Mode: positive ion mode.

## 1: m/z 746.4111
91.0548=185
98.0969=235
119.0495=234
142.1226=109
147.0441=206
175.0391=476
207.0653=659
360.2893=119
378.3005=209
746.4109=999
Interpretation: Composition C40H60NO12+; not identified further. Collision energy 27.5.
Annotated peaks: 91.0548 C7H7+ | 98.0969 C6H12N+ | 119.0495 C8H7O+ | 142.1226 C8H16NO+ | 147.0441 C9H7O2+ | 175.0391 C10H7O3+ | 207.0653 C11H11O4+ | 360.2893 C23H38NO2+ | 378.3005 C23H40NO3+ | 746.4109 C40H60NO12+ precursor

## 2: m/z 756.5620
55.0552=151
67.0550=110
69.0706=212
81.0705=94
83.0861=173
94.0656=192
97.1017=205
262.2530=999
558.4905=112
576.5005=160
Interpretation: Best ion formula, uncertain: C42H78NO10+. Collision energy 27.5.
Possible structures for C42H77NO10 [M+H]+ (probability): CCCCCCCCCC=CCCC=CC(O)C(COC1OC(CO)C(O)C(O)C1O)NC(=O)C(CCCCCCCCCCCCCC)OC(C)=O (0.18) | other (0.82)
Annotated peaks: 55.0552 C4H7+ | 67.0550 C5H7+ | 69.0706 C5H9+ | 81.0705 C6H9+ | 83.0861 C6H11+ | 94.0656 C6H8N+ | 97.1017 C7H13+ | 262.2530 C18H32N+ | 558.4905 C36H64NO3+ loss of C6H14O7 | 576.5005 C36H66NO4+ loss of C6H12O6

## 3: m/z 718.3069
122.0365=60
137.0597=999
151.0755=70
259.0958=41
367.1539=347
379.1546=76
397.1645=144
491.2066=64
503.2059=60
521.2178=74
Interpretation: Ion C36H48NO14+, likely [M+NH4]+ of C36H44O14; structure open. Collision energy 27.5.
Annotated peaks: 137.0597 C8H9O2+ | 151.0755 C9H11O2+ | 367.1539 C22H23O5+ | 379.1546 C23H23O5+ | 397.1645 C23H25O6+ | 491.2066 C29H31O7+ | 521.2178 C30H33O8+ loss of C6H15NO6

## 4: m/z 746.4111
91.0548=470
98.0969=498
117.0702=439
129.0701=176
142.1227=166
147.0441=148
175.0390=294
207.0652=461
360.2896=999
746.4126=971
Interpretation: Composition C40H60NO12+; not identified further. Collision energy 27.5.
Annotated peaks: 91.0548 C7H7+ | 98.0969 C6H12N+ | 117.0702 C9H9+ | 129.0701 C10H9+ | 142.1227 C8H16NO+ | 147.0441 C9H7O2+ | 175.0390 C10H7O3+ | 207.0652 C11H11O4+ | 360.2896 C23H38NO2+ | 746.4126 C40H60NO12+ precursor

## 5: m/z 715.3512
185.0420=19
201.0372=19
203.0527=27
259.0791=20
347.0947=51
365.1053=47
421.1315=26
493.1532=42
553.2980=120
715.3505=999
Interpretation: Ion C33H56NaO15+, likely [M+Na]+ of C33H56O15; structure open. Collision energy 27.5.
Annotated peaks: 185.0420 C6H10NaO5+ | 201.0372 C6H10NaO6+ | 203.0527 C6H12NaO6+ | 259.0791 C9H16NaO7+ | 347.0947 C12H20NaO10+ | 365.1053 C12H22NaO11+ | 421.1315 C15H26NaO12+ | 493.1532 C18H30NaO14+ | 553.2980 C27H46NaO10+ loss of C6H10O5 | 715.3505 C33H56NaO15+ precursor

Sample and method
Study organism: Pinellia ternata
Mass spectrometer: Q Exactive
Title: Reference metabolome of Pinellia ternata, several tissues, redundant spectra removed
